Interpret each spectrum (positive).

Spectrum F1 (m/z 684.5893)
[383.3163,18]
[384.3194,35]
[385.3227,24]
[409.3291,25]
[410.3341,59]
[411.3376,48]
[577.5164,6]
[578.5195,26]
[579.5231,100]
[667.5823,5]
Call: Unassigned. RT 8.9 min.

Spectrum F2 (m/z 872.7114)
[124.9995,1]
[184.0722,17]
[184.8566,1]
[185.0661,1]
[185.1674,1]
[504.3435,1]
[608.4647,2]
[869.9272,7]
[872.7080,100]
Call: Lipid: PC 42:1 (C50H98NO8P, [M+H]+). RT 9.0 min.
Assigned peaks: 124.9995: C2H6O4P+; 184.0722: C5H15NO4P+; 504.3435: C26H51NO6P+; 608.4647: C32H67NO7P+; 872.7080: precursor

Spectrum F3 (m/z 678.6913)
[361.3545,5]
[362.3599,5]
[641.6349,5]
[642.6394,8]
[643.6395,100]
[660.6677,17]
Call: Not annotated. RT 9.3 min.

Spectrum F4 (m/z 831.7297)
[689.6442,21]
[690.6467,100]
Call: No confident match or formula. RT 8.9 min.

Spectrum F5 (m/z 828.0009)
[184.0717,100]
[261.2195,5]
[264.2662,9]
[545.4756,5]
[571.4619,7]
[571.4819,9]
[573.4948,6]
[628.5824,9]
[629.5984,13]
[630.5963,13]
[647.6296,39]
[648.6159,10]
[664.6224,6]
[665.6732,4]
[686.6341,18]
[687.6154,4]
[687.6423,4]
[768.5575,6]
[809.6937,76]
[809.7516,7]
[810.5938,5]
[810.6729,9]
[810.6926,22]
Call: Unassigned. RT 9.0 min.

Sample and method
Organism: Mus musculus
Material: sciatic nerve
Treatment: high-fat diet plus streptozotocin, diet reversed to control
Strain: C57BL/6
Time: 24 weeks of age
Dataset: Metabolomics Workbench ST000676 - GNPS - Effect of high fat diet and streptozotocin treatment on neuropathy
